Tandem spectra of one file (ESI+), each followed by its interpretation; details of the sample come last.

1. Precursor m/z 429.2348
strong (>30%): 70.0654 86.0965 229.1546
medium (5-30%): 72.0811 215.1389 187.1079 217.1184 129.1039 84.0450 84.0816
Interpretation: Likely formula C19H32N4O7 ([M+H]+, ion C19H33N4O7+). Retention time: 1.6 min.
Annotated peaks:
  70.0654 = C4H8N+
  72.0811 = C4H10N+
  84.0450 = C4H6NO+
  84.0816 = C5H10N+
  86.0965 = C5H12N+
  187.1079 = C8H15N2O3+
  215.1389 = C10H19N2O3+
  217.1184 = C9H17N2O4+
  229.1546 = C11H21N2O3+

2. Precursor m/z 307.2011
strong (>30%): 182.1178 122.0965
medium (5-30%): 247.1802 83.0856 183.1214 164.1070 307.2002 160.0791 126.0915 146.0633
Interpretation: Tentative composition C17H27N2O3+. Retention time: 3.6 min.
Annotated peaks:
  83.0856 = C6H11+
  122.0965 = C8H12N+ loss of C9H15NO3
  126.0915 = C7H12NO+ loss of C10H15NO2
  164.1070 = C10H14NO+ loss of C7H13NO2
  182.1178 = C10H16NO2+ loss of C7H11NO
  247.1802 = C15H23N2O+ loss of C2H4O2
  307.2002 = C17H27N2O3+ precursor

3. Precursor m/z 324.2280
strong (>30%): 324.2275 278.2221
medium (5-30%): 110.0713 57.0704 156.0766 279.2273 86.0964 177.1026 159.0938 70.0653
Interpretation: Likely formula C17H29N3O3 ([M+H]+, ion C17H30N3O3+). Class: Carboxylic acids and derivatives. Retention time: 3.0 min.
Annotated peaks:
  57.0704 = C4H9+
  70.0653 = C4H8N+
  86.0964 = C5H12N+
  110.0713 = C5H8N3+
  156.0766 = C6H10N3O2+ loss of C11H20O
  177.1026 = C10H13N2O+ loss of C7H17NO2
  278.2221 = C16H28N3O+ loss of CH2O2
  324.2275 = C17H30N3O3+ precursor
Structure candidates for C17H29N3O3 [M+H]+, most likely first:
  His-C11:0, CCCCCCCCCCC(=O)NC(Cc1ncc[nH]1)C(=O)O (0.15)
  3-(1H-imidazol-5-yl)-2-(undecanoylamino)propanoic acid, CCCCCCCCCCC(=O)NC(Cc1cnc[nH]1)C(=O)O (in silico) (0.03)
  none of these (0.82)

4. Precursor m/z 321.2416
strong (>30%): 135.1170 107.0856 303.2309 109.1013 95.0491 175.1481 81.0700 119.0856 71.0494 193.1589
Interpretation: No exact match. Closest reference: FA 18:4 ([M+H]+ 277.2162), shifted by +44.0262 (+C2H4O). (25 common, 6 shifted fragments) Formula C20H32O3, [M+H]+. The formula is firmer than the structure. Retention time: 4.8 min.
Annotated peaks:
  81.0700 = C6H9+
  107.0856 = C8H11+
  109.1013 = C8H13+
  119.0856 = C9H11+
  135.1170 = C10H15+ loss of C10H18O3
  175.1481 = C13H19+ loss of C7H14O3
  193.1589 = C13H21O+ loss of C7H12O2
  303.2309 = C20H31O2+ loss of H2O

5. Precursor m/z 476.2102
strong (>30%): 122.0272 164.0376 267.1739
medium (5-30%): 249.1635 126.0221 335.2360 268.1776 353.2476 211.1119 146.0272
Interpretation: The ion is C25H34NO6S+. Retention time: 3.4 min.
Annotated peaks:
  122.0272 = C3H8NO2S+
  126.0221 = C2H8NO3S+
  146.0272 = C5H8NO2S+
  164.0376 = C5H10NO3S+
  211.1119 = C15H15O+
  249.1635 = C19H21+
  267.1739 = C19H23O+
  335.2360 = C24H31O+ loss of CH3NO5S
  353.2476 = C24H33O2+ loss of CHNO4S

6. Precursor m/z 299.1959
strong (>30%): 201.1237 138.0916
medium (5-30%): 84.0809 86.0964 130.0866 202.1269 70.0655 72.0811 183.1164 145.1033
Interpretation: Tentative composition C15H27N2O4+. Retention time: 2.8 min.
Annotated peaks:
  70.0655 = C4H8N+
  72.0811 = C4H10N+
  84.0809 = C5H10N+
  86.0964 = C5H12N+
  130.0866 = C6H12NO2+ loss of C9H15NO2
  138.0916 = C8H12NO+ loss of C7H15NO3
  183.1164 = C14H15+ loss of CH12N2O4
  201.1237 = C9H17N2O3+ loss of C6H10O

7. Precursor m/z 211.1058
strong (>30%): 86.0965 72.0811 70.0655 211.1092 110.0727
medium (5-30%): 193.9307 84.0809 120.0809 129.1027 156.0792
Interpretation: Likely formula C8H16N2O3 ([M+Na]+, ion C8H16N2NaO3+). Class: Carboxylic acids and derivatives. This ion alone may not settle the call. Retention time: 0.8 min.
Annotated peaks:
  70.0655 = C4H8N+ loss of C4H8NNaO3
  72.0811 = C4H10N+ loss of C4H6NNaO3
  84.0809 = C5H10N+ loss of C3H6NNaO3
  86.0965 = C5H12N+ loss of C3H4NNaO3
  120.0809 = C8H10N+ loss of H6NNaO3
  129.1027 = C6H13N2O+ loss of C2H3NaO2

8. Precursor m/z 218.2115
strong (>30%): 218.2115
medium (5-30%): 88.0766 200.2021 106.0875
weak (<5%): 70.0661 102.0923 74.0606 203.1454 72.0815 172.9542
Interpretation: The ion is C12H28NO2+. Retention time: 2.9 min.
Annotated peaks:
  200.2021 = C12H26NO+ loss of H2O
  218.2115 = C12H28NO2+ precursor

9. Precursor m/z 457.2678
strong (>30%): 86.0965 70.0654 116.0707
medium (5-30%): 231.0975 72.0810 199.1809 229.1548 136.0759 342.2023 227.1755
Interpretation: Likely formula C21H36N4O7 ([M+H]+, ion C21H37N4O7+). Retention time: 2.0 min.
Annotated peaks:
  70.0654 = C4H8N+
  72.0810 = C4H10N+
  86.0965 = C5H12N+
  116.0707 = C5H10NO2+
  136.0759 = C8H10NO+
  199.1809 = C11H23N2O+
  227.1755 = C12H23N2O2+
  229.1548 = C11H21N2O3+
  231.0975 = C9H15N2O5+
  342.2023 = C16H28N3O5+ loss of C5H9NO2

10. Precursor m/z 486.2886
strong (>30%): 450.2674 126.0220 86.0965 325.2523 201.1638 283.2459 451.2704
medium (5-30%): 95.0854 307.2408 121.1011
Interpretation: C25H43NO6S, [M+H]+: CC(CC(=O)NCCS(=O)(=O)O)C1CCC2C3C(O)CC4CC(O)CCC4(C)C3CCC12C or an isomer (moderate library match). Retention time: 3.3 min.
Annotated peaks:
  121.1011 = C9H13+
  126.0220 = C2H8NO3S+
  201.1638 = C15H21+
  283.2459 = C18H35S+
  307.2408 = C23H31+ loss of C2H13NO6S
  325.2523 = C23H33O+ loss of C2H11NO5S
  450.2674 = C25H40NO4S+ loss of 2 H2O

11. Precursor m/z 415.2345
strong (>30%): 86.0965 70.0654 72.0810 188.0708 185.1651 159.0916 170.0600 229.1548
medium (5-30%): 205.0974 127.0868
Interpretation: Likely formula C22H30N4O4 ([M+H]+, ion C22H31N4O4+). Retention time: 2.8 min.
Annotated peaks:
  70.0654 = C4H8N+
  72.0810 = C4H10N+
  86.0965 = C5H12N+
  127.0868 = C6H11N2O+
  159.0916 = C10H11N2+
  170.0600 = C11H8NO+
  185.1651 = C10H21N2O+
  188.0708 = C11H10NO2+
  205.0974 = C11H13N2O2+
  229.1548 = C11H21N2O3+ loss of C11H10N2O

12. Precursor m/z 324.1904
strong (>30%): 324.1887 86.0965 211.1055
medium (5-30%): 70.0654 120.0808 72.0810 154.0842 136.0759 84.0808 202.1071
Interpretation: Likely formula C14H27N3O4 ([M+Na]+, ion C14H27N3NaO4+). Retention time: 2.3 min.
Annotated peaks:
  70.0654 = C4H8N+
  72.0810 = C4H10N+
  84.0808 = C5H10N+
  86.0965 = C5H12N+
  120.0808 = C8H10N+
  136.0759 = C8H10NO+ loss of C6H17N2NaO3
  154.0842 = C6H13NNaO2+ loss of C8H14N2O2
  202.1071 = C9H16NO4+ loss of C5H11N2Na
  211.1055 = C8H16N2NaO3+ loss of C6H11NO
  324.1887 = C14H27N3NaO4+ precursor

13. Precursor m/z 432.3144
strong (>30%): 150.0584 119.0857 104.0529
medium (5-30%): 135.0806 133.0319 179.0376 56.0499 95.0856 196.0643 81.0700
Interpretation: Likely formula C23H45NO4S ([M+H]+, ion C23H46NO4S+). Retention time: 5.4 min.
Annotated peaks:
  56.0499 = C3H6N+
  81.0700 = C6H9+
  95.0856 = C7H11+
  104.0529 = C4H10NS+
  119.0857 = C9H11+
  133.0319 = C5H9O2S+
  135.0806 = C9H11O+
  150.0584 = C5H12NO2S+
  179.0376 = C6H11O4S+
  196.0643 = C6H14NO4S+

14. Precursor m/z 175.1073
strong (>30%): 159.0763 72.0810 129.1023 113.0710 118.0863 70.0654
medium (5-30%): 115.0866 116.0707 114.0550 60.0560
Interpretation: The ion is C7H15N2O3+. Class: Carboxylic acids and derivatives. Retention time: 0.4 min.
Annotated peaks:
  70.0654 = C4H8N+ loss of C3H7NO3
  72.0810 = C4H10N+ loss of C3H5NO3
  113.0710 = C5H9N2O+ loss of C2H6O2
  114.0550 = C5H8NO2+ loss of C2H7NO
  115.0866 = C5H11N2O+ loss of C2H4O2
  116.0707 = C5H10NO2+ loss of C2H5NO
  118.0863 = C5H12NO2+ loss of C2H3NO
  129.1023 = C6H13N2O+ loss of CH2O2
  159.0763 = C6H11N2O3+ loss of CH4

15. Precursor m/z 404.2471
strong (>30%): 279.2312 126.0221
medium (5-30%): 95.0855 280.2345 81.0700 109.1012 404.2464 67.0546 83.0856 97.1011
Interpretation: The ion is best explained as C20H38NO5S+. Retention time: 5.0 min.
Annotated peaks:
  67.0546 = C5H7+
  81.0700 = C6H9+
  83.0856 = C6H11+
  95.0855 = C7H11+
  97.1011 = C7H13+
  109.1012 = C8H13+
  126.0221 = C2H8NO3S+
  279.2312 = C18H31O2+ loss of C2H7NO3S
  404.2464 = C20H38NO5S+ precursor

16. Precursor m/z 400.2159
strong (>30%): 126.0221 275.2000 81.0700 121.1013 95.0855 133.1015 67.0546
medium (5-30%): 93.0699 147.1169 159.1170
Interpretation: Level 4: C20H33NO5S | [M+H]+. Retention time: 4.5 min.
Annotated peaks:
  67.0546 = C5H7+
  81.0700 = C6H9+
  93.0699 = C7H9+
  95.0855 = C7H11+
  121.1013 = C9H13+
  126.0221 = C2H8NO3S+
  133.1015 = C10H13+
  147.1169 = C11H15+
  159.1170 = C12H15+
  275.2000 = C18H27O2+ loss of C2H7NO3S

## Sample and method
Organism: Mus musculus
Acquired on: Q-Exactive
Preparation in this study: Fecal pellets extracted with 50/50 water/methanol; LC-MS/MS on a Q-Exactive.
Sample metadata: setting: In chamber; treatment: intermittent hypoxia (IHH); latitude and longitude as deposited: 32.84 N, 117.26 W; medium: high-fat diet; extract: 50/50 water/methanol; genotype: LDLR knockout; time: collection 2; dose: 8 weeks; material: feces; cage: 2
Study: Mouse Fecal Metabolites
